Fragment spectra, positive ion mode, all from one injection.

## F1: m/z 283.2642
# TALL
95.087 [C7H11+]; 109.103; 111.117 [C8H15+]; 135.117 [C10H15+]; 153.129; 181.160; 247.243 [C18H31+]; 265.253 [C18H33O+]; 266.255; 283.263 [C18H35O2+ (precursor)]
ID: Ion formula C18H35O2+; adduct and structure open. Retention time: 10.2 min.

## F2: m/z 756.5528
# TALL
184.075 [C12H10NO+]; 617.578
# MEDIUM
185.075; 261.189; 308.296 [C20H38NO+]; 327.220; 340.367; 348.253 [C21H34NO3+]; 754.033; 754.578
ID: phosphatidylcholine; PC 34:3; C42H78NO8P; [M+H]+. Retention time: 11.6 min.

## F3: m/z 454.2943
# TALL
313.274 [C19H37O3+]; 436.283 [C21H43NO6P+]; 454.293 [C21H45NO7P+ (precursor)]
# MEDIUM
198.055; 282.278 [C18H36NO+]; 314.277; 437.285
# SHORT
216.063; 313.229; 393.244
ID: Lipid: LPE 16:0 (C21H44NO7P, [M+H]+). Retention time: 7.2 min.

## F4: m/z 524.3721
# TALL
184.074; 524.371 [C26H55NO7P+ (precursor)]
# MEDIUM
104.107 [C5H14NO+]; 341.306 [C21H41O3+]
# SHORT
106.051; 125.000 [C2H6O4P+]; 185.076; 258.111; 421.273; 506.361 [C26H53NO6P+]
ID: Lipid: LPC 18:0 (C26H54NO7P, [M+H]+). Retention time: 8.1 min.

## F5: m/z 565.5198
# TALL
265.253 [C18H33O+]; 283.263 [C18H35O2+]
# MEDIUM
81.070 [C6H9+]; 97.102 [C7H13+]; 266.256; 284.268; 529.506; 530.498; 547.511 [C36H67O3+]; 549.517
ID: Ion formula C36H69O4+; adduct and structure open. Retention time: 10.2 min.

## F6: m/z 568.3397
# TALL
104.107 [C5H14NO+]; 184.074 [C5H15NO4P+]; 568.341 [C30H51NO7P+ (precursor)]
# MEDIUM
125.000 [C2H6O4P+]; 507.243; 566.330
# SHORT
171.008; 185.073; 508.255; 550.347
ID: Fragments are those of a lysophosphatidylcholine. Mass fits LPC 22:6, C30H50NO7P, as [M+H]+. Retention time: 7.0 min.

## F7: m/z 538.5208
# TALL
264.269 [C18H34N+]; 520.511 [C34H66NO2+]
# MEDIUM
252.269 [C17H34N+]; 265.273; 282.280 [C18H36NO+]; 502.496 [C34H64NO+]; 521.514; 522.517
# SHORT
253.273; 503.506
ID: ceramide; Cer 18:1;O2/16:0; C34H67NO3; [M+H]+. Retention time: 13.6 min.

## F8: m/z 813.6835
# TALL
184.074 [C5H15NO4P+]
# MEDIUM
185.074; 207.999 [C5H7NO6P+]; 811.666; 813.683 [C47H94N2O6P+ (precursor)]
# SHORT
125.001; 627.524; 810.610; 811.590
ID: [M+H]+ of SM 42:2;O2, C47H93N2O6P (rule-based lipid annotation). Only the total of carbons and double bonds is known. Retention time: 11.8 min.

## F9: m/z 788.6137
# TALL
184.074 [C5H15NO4P+]; 788.614 [C44H87NO8P+ (precursor)]
# MEDIUM
185.080 [C9H13O4+]; 605.553; 786.601
# SHORT
125.000; 784.587
ID: [M+H]+ of PC 36:1, C44H86NO8P (rule-based lipid annotation). Sum composition; the individual chains are not resolved. Retention time: 10.3 min.

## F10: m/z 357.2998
# TALL
247.243 [C18H31+]; 265.253 [C18H33O+]; 339.289 [C21H39O3+]; 357.301 [C21H41O4+ (precursor)]
# MEDIUM
81.072; 135.116 [C10H15+]; 248.245; 266.254; 283.265 [C18H35O2+]; 340.289
ID: [M+H]+ of C21H40O4. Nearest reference: MG 18:1; the fit is partial. (monoacylglycerol). Retention time: 9.4 min.

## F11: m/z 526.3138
# TALL
341.306 [C21H41O3+]; 526.313 [C24H49NO9P+ (precursor)]
# MEDIUM
88.039 [C3H6NO2+]; 106.050 [C3H8NO3+]; 155.009 [C3H8O5P+]; 173.021 [C3H10O6P+]; 342.309; 354.300 [C21H40NO3+]; 421.272 [C21H42O6P+]; 508.305 [C24H47NO8P+]
ID: [M+H]+ of LPS 18:0, C24H48NO9P. Retention time: 8.1 min.

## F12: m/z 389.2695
# TALL
335.238 [C24H31O+]; 353.249 [C24H33O2+]; 371.259 [C24H35O3+]; 372.263; 389.268 [C24H37O4+ (precursor)]
# MEDIUM
245.159; 271.168 [C18H23O2+]; 317.230; 354.243; 355.262
ID: Ion formula C24H37O4+; adduct and structure open. Likely class: Steroids and steroid derivatives. Retention time: 4.8 min.
Structure candidates, most likely first: 3,12-Diketocholanic acid, CC(CCC(=O)O)C1CCC2C3CCC4CC(=O)CCC4(C)C3CC(=O)C12C as [M+H]+: 0.07 | 3beta-Hydroxy-11-oxo-5beta-chol-8-en-24-oic Acid, CC(CCC(=O)O)C1CCC2C3=C(C(=O)CC21C)C1(C)CCC(O)CC1CC3 as [M+H]+: 0.05 | 7-Ketodeoxycholic acid, CC(CCC(=O)O)C1CCC2C3C(=O)CC4CC(O)CCC4(C)C3CC(O)C12C as [M+H-H2O]+: 0.05 | 3beta,7alpha,12alpha-Trihydroxychol-5-en-24-oic Acid, CC(CCC(=O)O)C1CCC2C3C(O)C=C4CC(O)CCC4(C)C3CC(O)C12C as [M+H-H2O]+: 0.04 | something else: 0.79

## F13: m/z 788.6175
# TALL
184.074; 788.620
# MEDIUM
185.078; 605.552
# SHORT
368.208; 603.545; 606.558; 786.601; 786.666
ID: Level 3: PC 36:1 | C44H86NO8P | [M+H]+. Sum composition; the individual chains are not resolved. Retention time: 9.7 min.

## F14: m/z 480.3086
# TALL
339.290 [C21H39O3+]; 462.299 [C23H45NO6P+]; 480.310 [C23H47NO7P+ (precursor)]
# MEDIUM
340.294; 463.302
# SHORT
198.053 [C5H13NO5P+]; 216.062 [C5H15NO6P+]; 308.299; 309.299; 419.258 [C21H40O6P+]
ID: Level 3: LPE 18:1 | C23H46NO7P | [M+H]+. Retention time: 7.4 min.

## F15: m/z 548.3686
# TALL
184.074; 548.372 [C28H55NO7P+ (precursor)]
# MEDIUM
104.107 [C5H14NO+]; 526.504
# SHORT
86.092; 105.112; 115.979; 526.994; 528.029; 539.497
ID: Level 3: LPC 20:2 | C28H54NO7P | [M+H]+. Retention time: 7.8 min.

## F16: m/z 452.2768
# TALL
311.260; 391.230; 434.261; 452.278 [C21H43NO7P+ (precursor)]
# MEDIUM
105.110; 117.999; 216.064; 269.142; 401.432; 414.259 [C18H41NO7P+]
ID: Level 3: LPE 16:1 | C21H42NO7P | [M+H]+. Retention time: 6.6 min.

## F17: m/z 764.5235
# TALL
184.075 [C12H10NO+]; 623.504 [C41H67O4+]; 624.511 [C37H71NO4P+]; 762.604; 764.520 [C43H75NO8P+ (precursor)]
# MEDIUM
124.999 [C2H6O4P+]; 157.125; 620.613; 761.582; 762.509
ID: Ion formula C43H75NO8P+; adduct and structure open. Likely class: Glycerophospholipids. Retention time: 12.7 min.

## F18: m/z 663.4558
# TALL
327.078; 383.141 [C22H24O4P+]; 439.206; 495.266 [C30H40O4P+]; 496.270; 551.330 [C34H48O4P+]; 552.331; 607.393 [C38H56O4P+]; 663.455 [C42H64O4P+ (precursor)]
# MEDIUM
251.050
ID: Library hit: Tris(2,4-di-tert-butylphenyl)phosphate; C42H63O4P; [M+H]+; CC(C)(C)c1ccc(OP(=O)(Oc2ccc(C(C)(C)C)cc2C(C)(C)C)Oc2ccc(C(C)(C)C)cc2C(C)(C)C)c(C(C)(C)C)c1. Compound class: Organic phosphoric acids and derivatives. Retention time: 14.3 min.

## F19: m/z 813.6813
# TALL
184.074
# MEDIUM
125.000 [C2H6O4P+]; 185.077; 811.668; 813.682 [C47H94N2O6P+ (precursor)]
# SHORT
99.116; 207.997; 810.596; 811.572
ID: sphingomyelin; SM 42:2;O2; C47H93N2O6P; [M+H]+. Retention time: 11.3 min.

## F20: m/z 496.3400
# TALL
184.075 [C12H10NO+]; 496.340 [C24H51NO7P+ (precursor)]
# SHORT
125.001; 185.079; 478.328
ID: Ion formula C24H51NO7P+; adduct and structure open. Likely class: Glycerophospholipids. Retention time: 7.0 min.

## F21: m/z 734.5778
# TALL
554.515 [C34H68NO4+]; 572.524 [C34H70NO5+]; 573.529
# MEDIUM
264.270 [C18H34N+]; 282.281; 300.292 [C18H38NO2+]; 555.517; 574.531; 734.576 [C40H80NO10+ (precursor)]
# SHORT
536.506 [C34H66NO3+]
ID: Likely formula C40H79NO10 ([M+H]+, ion C40H80NO10+). Likely class: Sphingolipids. Retention time: 11.6 min.

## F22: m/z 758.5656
# TALL
184.075 [C12H10NO+]; 756.491; 756.999; 758.574 [C42H81NO8P+ (precursor)]
# MEDIUM
125.000 [C2H6O4P+]; 185.075; 617.589 [C41H77O3+]; 619.605 [C41H79O3+]; 620.599 [C40H78NO3+]; 756.549
ID: PC 34:2, C42H80NO8P, [M+H]+; phosphatidylcholine by its class-specific fragments. Sum composition; the individual chains are not resolved. Retention time: 12.5 min.

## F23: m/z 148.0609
# TALL
84.045 [C4H6NO+]; 130.051; 148.061 [C5H10NO4+ (precursor)]
# MEDIUM
102.056 [C4H8NO2+]; 104.051
# SHORT
85.047; 121.000; 131.029; 133.031; 135.015
ID: C5H9NO4, seen as [M+H]+. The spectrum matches glutamic acid, NC(CCC(=O)O)C(=O)O (MSI level 2). Belongs to Carboxylic acids and derivatives. Retention time: 0.3 min.

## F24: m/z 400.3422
# TALL
400.341 [C23H46NO4+ (precursor)]
# MEDIUM
85.029 [C4H5O2+]; 270.115
# SHORT
83.086 [C6H11+]; 288.908; 331.002; 332.140; 343.225; 350.082; 351.674
ID: Lipid: CAR 16:0 (C23H45NO4, [M+H]+). Retention time: 7.7 min.

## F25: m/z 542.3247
# TALL
104.107 [C5H14NO+]; 184.073 [C5H15NO4P+]; 507.502; 542.327 [C28H49NO7P+ (precursor)]
# MEDIUM
125.002; 185.078; 258.109 [C8H21NO6P+]; 498.504; 498.992; 508.013
ID: Level 3: LPC 20:5 | C28H48NO7P | [M+H]+. Retention time: 6.6 min.

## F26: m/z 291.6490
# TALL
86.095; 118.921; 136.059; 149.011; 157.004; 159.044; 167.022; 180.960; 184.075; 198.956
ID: No annotation. Retention time: 7.0 min.

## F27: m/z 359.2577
# TALL
171.117 [C13H15+]; 341.248 [C23H33O2+]; 342.250; 359.257 [C23H35O3+ (precursor)]
# MEDIUM
175.983; 195.120; 215.182; 225.036; 277.152; 295.240 [C22H31+]
ID: Ion formula C23H35O3+; adduct and structure open. Retention time: 4.8 min.

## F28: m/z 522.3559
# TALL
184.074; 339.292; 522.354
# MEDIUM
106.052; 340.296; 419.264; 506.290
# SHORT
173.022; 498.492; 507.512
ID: Ion formula C26H53NO7P+; adduct and structure open. Likely class: Glycerophospholipids. Retention time: 7.4 min.

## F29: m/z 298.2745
# TALL
239.238 [C16H31O+]; 257.247 [C16H33O2+]; 275.258
# MEDIUM
85.102 [C6H13+]; 95.088; 103.075 [C5H11O2+]; 240.241; 258.250
# SHORT
137.137; 159.138 [C9H19O2+]
ID: Ion formula C18H36NO2+; adduct and structure open. Retention time: 10.0 min.

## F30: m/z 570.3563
# TALL
184.074; 570.355 [C30H53NO7P+ (precursor)]
# MEDIUM
104.108 [C5H14NO+]; 526.518; 537.513; 552.351
# SHORT
320.910; 434.740; 466.180; 529.158
ID: lysophosphatidylcholine; LPC 22:5; C30H52NO7P; [M+H]+. Retention time: 7.2 min.

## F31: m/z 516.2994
# TALL
126.022 [C2H8NO3S+]; 462.269 [C26H40NO4S+]; 480.278 [C26H42NO5S+]; 481.283
# MEDIUM
337.250 [C24H33O+]; 355.262 [C24H35O2+]; 463.269 [C23H43O7S+]; 482.276; 498.288 [C26H44NO6S+]
# SHORT
159.119
ID: C26H45NO7S, seen as [M+H]+. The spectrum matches taurohyocholic acid, CC(CCC(=O)NCCS(=O)(=O)O)C1CCC2C3C(O)C(O)C4CC(O)CCC4(C)C3CCC12C (MSI level 2). (Lipids and lipid-like molecules > Steroids and steroid derivatives). Retention time: 3.7 min.

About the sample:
Sample origin: Mus musculus
MS platform: maXis
Sample metadata: material: small intestine
Project: CalTech murine model autism study
Keywords: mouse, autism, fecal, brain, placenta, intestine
